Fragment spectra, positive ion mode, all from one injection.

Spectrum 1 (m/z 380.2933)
Minor [below 20%]: [212.1064 [C14H14NO+ (C12H24 lost)],268.1690 [C18H22NO+ (C8H16 lost)],324.2316 [C22H30NO+ (C4H8 lost)]]
Major [above 20% of base peak]: [380.2941 [precursor]]
Annotation: Ion C26H38NO+, likely [M+H]+ of C26H37NO; structure open. (p = 0.92). It comes off at 26.4 min.
Ranked candidates for C26H37NO [M+H]+: 0.22 2-phenyl-N-(2,4,6-tritert-butylphenyl)acetamide, CC(C)(C)c1cc(C(C)(C)C)c(NC(=O)Cc2ccccc2)c(C(C)(C)C)c1 | 0.04 Cc1ccc(C(=O)Nc2c(C(C)(C)C)cc(C(C)(C)C)cc2C(C)(C)C)cc1 (in silico) | 0.74 other

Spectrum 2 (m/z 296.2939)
Minor [below 20%]: [95.0855 [C7H11+],97.1011 [C7H13+ (C12H25NO lost)],100.0756 [C5H10NO+ (C14H28 lost)],109.1011 [C8H13+ (C11H25NO lost)],111.0803 [C7H11O+ (C12H27N lost)],111.1168 [C8H15+ (C11H23NO lost)],114.0912 [C6H12NO+ (C13H26 lost)],121.1011 [C9H13+ (C10H25NO lost)],123.1167 [C9H15+ (C10H23NO lost)],128.1068 [C7H14NO+ (C12H24 lost)],135.1167 [C10H15+ (C9H23NO lost)],142.1224 [C8H16NO+ (C11H22 lost)],149.1323 [C11H17+ (C8H21NO lost)],156.1381 [C9H18NO+ (C10H20 lost)],163.1478]
Major [above 20% of base peak]: [261.2572 [C19H33+ (H2O + NH3 lost)],279.2678 [C19H35O+ (NH3 lost)],296.2944 [precursor]]
Annotation: Composition C19H38NO+; not identified further. (p = 0.99). It comes off at 26.5 min.

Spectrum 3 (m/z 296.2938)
Minor [below 20%]: [95.0855 [C7H11+],97.1011 [C7H13+ (C12H25NO lost)],100.0756 [C5H10NO+ (C14H28 lost)],109.1011 [C8H13+ (C11H25NO lost)],111.0803 [C7H11O+ (C12H27N lost)],111.1168 [C8H15+ (C11H23NO lost)],114.0912 [C6H12NO+ (C13H26 lost)],121.1010 [C9H13+ (C10H25NO lost)],123.1166 [C9H15+ (C10H23NO lost)],128.1068 [C7H14NO+ (C12H24 lost)],135.1167 [C10H15+ (C9H23NO lost)],142.1224 [C8H16NO+ (C11H22 lost)],149.1322 [C11H17+ (C8H21NO lost)],153.1273 [C10H17O+ (C9H21N lost)],163.1478,279.2676 [C19H35O+ (NH3 lost)]]
Major [above 20% of base peak]: [261.2572 [C19H33+ (H2O + NH3 lost)],296.2944 [precursor]]
Annotation: Composition C19H38NO+; not identified further. (p = 0.99). It comes off at 27.6 min.

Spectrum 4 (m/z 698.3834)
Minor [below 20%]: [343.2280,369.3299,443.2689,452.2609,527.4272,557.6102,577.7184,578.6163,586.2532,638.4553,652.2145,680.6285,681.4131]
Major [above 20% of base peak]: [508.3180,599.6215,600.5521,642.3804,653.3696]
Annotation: Unknown. It comes off at 27.7 min.

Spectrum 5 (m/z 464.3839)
Minor [below 20%]: [124.9996 [C2H6O4P+],184.0729 [C5H15NO4P+]]
Major [above 20% of base peak]: [464.3854 [precursor]]
Annotation: Composition C25H55NO4P+; not identified further. (p = 0.96). It comes off at 28.6 min.

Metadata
Sample origin: Mus musculus
Acquired on: LTQ Orbitrap Velos
Treatment: mock (PBS)
Time: 1 days
Material: brain cortex
Strain: C57BL/6J
Extract: MPLEx chloroform/methanol, lipid phase
Method: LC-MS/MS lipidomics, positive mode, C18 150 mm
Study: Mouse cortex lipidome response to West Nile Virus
Tags: omics, lipidomics, WNV
